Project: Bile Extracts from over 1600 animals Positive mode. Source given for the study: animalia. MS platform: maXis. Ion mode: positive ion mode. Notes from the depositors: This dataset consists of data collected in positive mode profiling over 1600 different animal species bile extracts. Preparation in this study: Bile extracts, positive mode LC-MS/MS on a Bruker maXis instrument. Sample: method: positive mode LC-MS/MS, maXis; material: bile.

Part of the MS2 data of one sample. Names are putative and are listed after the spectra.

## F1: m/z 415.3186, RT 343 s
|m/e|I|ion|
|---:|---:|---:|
|95.084|259|C7H11+|
|101.060|252|C5H9O2+|
|105.071|187|C8H9+|
|107.086|354|C8H11+|
|109.102|451|C8H13+|
|113.098|245|C7H13O+|
|119.086|323|C9H11+|
|121.102|398|C9H13+|
|123.119|128||
|133.100|471|C10H13+|
|135.117|511|C10H15+|
|145.101|257|C11H13+|
|147.116|645|C11H15+|
|149.132|461|C11H17+|
|157.089|137||
|159.117|337|C12H15+|
|161.133|602|C12H17+|
|163.148|361|C12H19+|
|173.133|244|C13H17+|
|175.148|624|C13H19+|
|187.149|253|C14H19+|
|189.162|453|C14H21+|
|201.163|680|C15H21+|
|202.167|125||
|203.177|387|C15H23+|
|215.179|1000|C16H23+|
|216.180|208||
|217.192|192|C16H25+|
|229.194|260|C17H25+|
|243.209|198|C18H27+|
|253.177|173|C15H25O3+|
|257.226|380|C19H29+|
|279.194|191|C17H27O3+|
|305.211|282|C19H29O3+|
|333.239|198|C21H33O3+ (C6H10 lost)|
|415.319|820|precursor|
## F2: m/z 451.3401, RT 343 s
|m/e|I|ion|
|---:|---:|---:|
|95.086|120|C7H11+|
|105.072|72||
|107.087|152||
|109.102|174|C8H13+|
|113.096|109||
|119.085|95|C9H11+|
|121.102|137|C9H13+|
|133.102|178|C10H13+|
|135.116|212|C10H15+|
|145.102|70|C11H13+|
|147.117|247|C11H15+|
|149.132|251|C11H17+|
|159.118|89|C12H15+|
|161.133|359|C12H17+|
|162.137|71||
|163.148|223|C12H19+|
|175.148|316|C13H19+|
|187.147|116|C14H19+|
|189.162|267|C14H21+|
|201.164|253|C15H21+|
|203.181|238|C15H23+|
|215.181|431|C16H23+|
|217.197|119|C16H25+|
|229.197|127|C17H25+|
|239.161|90||
|243.208|175|C18H27+|
|251.167|67||
|253.178|218||
|257.225|236|C19H29+|
|265.178|84||
|279.196|97||
|305.205|142||
|333.242|143||
|369.315|94||
|415.318|1000|C27H43O3+ (2 H2O lost)|
|416.320|290||
## F3: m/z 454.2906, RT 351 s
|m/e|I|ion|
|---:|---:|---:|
|95.080|32||
|107.086|21||
|109.094|31||
|121.104|22||
|123.114|40||
|133.102|28||
|135.114|24||
|140.071|25||
|147.121|21||
|155.012|40||
|161.131|35||
|163.149|35||
|173.020|32||
|175.142|29||
|184.074|21||
|203.181|23||
|215.186|22||
|239.218|23||
|239.245|48||
|257.244|47||
|279.202|24||
|282.280|253|C18H36NO+|
|283.285|35||
|313.272|1000|C19H37O3+|
|314.275|171||
|415.322|34||

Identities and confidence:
F1 (415.3186): Ion formula C27H43O3+; adduct and structure open. Class: Steroids and steroid derivatives.
F2 (451.3401): Level 3: C27H46O5 | [M+H]+ | CC(CCC(O)C(C)C(=O)O)C1CCC2C3C(O)CC4CC(O)CCC4(C)C3CCC12C or isomer
F3 (454.2906): Level 3: LPE 16:0 | C21H44NO7P | [M+H]+. The spectrum gives chain length, not branching or attachment site.
